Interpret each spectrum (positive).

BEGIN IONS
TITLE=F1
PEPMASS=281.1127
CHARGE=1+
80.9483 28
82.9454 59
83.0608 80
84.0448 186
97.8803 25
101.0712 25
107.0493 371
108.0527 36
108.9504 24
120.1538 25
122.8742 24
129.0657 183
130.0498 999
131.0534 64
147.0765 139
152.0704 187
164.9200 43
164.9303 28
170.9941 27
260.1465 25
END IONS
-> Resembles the [M+H]+ spectrum of a known compound (NC(=O)CCC(NC(=O)CCc1ccccc1)C(=O)O, m/z 279.1339); the precursor differs by +O -CH2. Formula C13H16N2O5, [M+H]+. The scaffold is a hypothesis. Retention 0.6 min.
Annotated peaks: 83.0608: C4H7N2+; 84.0448: C4H6NO+; 101.0712: C4H9N2O+; 107.0493: C7H7O+; 129.0657: C5H9N2O2+; 130.0498: C5H8NO3+; 147.0765: C5H11N2O3+; 152.0704: C8H10NO2+

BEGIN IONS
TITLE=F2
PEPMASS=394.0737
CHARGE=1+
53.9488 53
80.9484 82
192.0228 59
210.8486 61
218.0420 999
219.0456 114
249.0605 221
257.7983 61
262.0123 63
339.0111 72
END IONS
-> C15H17NNaO10+; most likely C15H17NO10 as [M+Na]+. No structure assigned. Another ion of the same compound would help confirm this. Retention 1.0 min.
Annotated peaks: 218.0420: C9H9NNaO4+; 249.0605: C9H13O8+

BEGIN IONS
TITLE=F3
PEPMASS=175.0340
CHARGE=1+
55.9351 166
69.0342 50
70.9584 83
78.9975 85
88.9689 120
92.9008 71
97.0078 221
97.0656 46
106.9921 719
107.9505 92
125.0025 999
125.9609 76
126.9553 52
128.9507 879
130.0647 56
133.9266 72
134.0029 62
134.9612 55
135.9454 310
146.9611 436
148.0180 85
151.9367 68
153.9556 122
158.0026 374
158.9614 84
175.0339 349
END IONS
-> No confident match or formula. Retention 1.0 min.

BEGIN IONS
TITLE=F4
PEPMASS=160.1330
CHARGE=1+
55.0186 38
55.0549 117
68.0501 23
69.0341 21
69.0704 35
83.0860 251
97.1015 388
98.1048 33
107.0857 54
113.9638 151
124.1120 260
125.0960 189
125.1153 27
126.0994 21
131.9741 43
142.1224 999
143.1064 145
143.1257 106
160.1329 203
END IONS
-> Pregabalin, C8H17NO2, [M+H]+, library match (level 2). SMILES CC(C)CC(CN)CC(=O)O Could also be 8-aminooctanoic acid (NCCCCCCCC(=O)O). Belongs to Organic acids and derivatives / Carboxylic acids and derivatives. Retention 1.0 min.
Annotated peaks: 55.0186: C3H3O+; 55.0549: C4H7+; 68.0501: C4H6N+ (C4H12O2 lost); 69.0341: C4H5O+ (C4H13NO lost); 69.0704: C5H9+ (C3H9NO2 lost); 83.0860: C6H11+ (C2H7NO2 lost); 97.1015: C7H13+ (CH5NO2 lost); 107.0857: C8H11+ (2 H2O + NH3 lost); 124.1120: C8H14N+ (2 H2O lost); 125.0960: C8H13O+ (H2O + NH3 lost); 142.1224: C8H16NO+ (H2O lost); 143.1064: C8H15O2+ (NH3 lost); 160.1329: C8H18NO2+ (precursor)

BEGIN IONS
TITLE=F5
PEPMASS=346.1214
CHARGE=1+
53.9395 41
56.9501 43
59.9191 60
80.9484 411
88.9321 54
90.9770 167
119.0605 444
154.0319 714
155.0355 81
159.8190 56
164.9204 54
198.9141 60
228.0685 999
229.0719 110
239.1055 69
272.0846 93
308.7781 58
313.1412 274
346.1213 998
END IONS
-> C17H20N3O3S+; most likely C17H19N3O3S as [M+H]+. No structure assigned. Class: Benzimidazoles. Retention 2.3 min.
Annotated peaks: 119.0605: C7H7N2+; 154.0319: C7H8NOS+; 228.0685: C10H14NO3S+; 272.0846: C14H14N3OS+ (C3H6O2 lost); 313.1412: C17H19N3O3+•; 346.1213: C17H20N3O3S+ (precursor)
Ranked candidates for C17H19N3O3S [M+H]+: Cc1c(OCC(O)CO)ccnc1CSc1nc2ccccc2[nH]1 (in silico) 22%; other 78%

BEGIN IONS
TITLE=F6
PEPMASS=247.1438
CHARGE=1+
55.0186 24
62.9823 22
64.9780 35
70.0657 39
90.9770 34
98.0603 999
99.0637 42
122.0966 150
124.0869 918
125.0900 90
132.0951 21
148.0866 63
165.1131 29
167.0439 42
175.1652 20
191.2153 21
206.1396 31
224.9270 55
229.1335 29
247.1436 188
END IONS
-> Ion formula C14H19N2O2+; adduct and structure open. Class: Carboxylic acids and derivatives. Retention 2.8 min.
Annotated peaks: 98.0603: C5H8NO+; 122.0966: C8H12N+; 247.1436: C14H19N2O2+ (precursor)

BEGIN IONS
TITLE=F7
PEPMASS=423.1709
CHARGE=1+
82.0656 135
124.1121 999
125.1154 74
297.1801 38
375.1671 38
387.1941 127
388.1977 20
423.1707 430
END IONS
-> C18H32ClN2O5S+; most likely C18H31ClN2O5S as [M+H]+. No structure assigned. Class: Carboxylic acids and derivatives. Retention 2.9 min.
Annotated peaks: 82.0656: C5H8N+; 124.1121: C8H14N+; 387.1941: C18H31N2O5S+ (HCl lost); 423.1707: C18H32ClN2O5S+ (precursor)
Ranked candidates for C18H31ClN2O5S [M+H]+: CCCC1=CC(C(=O)NC(C(C)Cl)C2OC(SC)C(O)C(O)C2O)N(C)C1 30%; CC=C1CCNC(C(=O)NC(C(C)Cl)C2OC(SC)C(O)C(O)C2O)CC1 5%; CCCC1(C(=O)NC(C(C)Cl)C2OC(SC)C(O)C(O)C2O)CC=CCN1 5%; other 60%

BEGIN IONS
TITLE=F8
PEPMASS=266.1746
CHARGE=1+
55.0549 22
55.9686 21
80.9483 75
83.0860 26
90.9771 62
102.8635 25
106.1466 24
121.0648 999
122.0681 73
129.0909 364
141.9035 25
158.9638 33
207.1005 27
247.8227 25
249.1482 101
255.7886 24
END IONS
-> Ion formula C15H24NO3+; adduct and structure open. Retention 3.6 min.
Annotated peaks: 121.0648: C8H9O+; 129.0909: C7H13O2+; 249.1482: C15H21O3+ (NH3 lost)

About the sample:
Sample origin: Homo sapiens
MS platform: Q Exactive
Material: blood plasma
Data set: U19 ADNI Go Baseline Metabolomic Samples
Tags: plasma
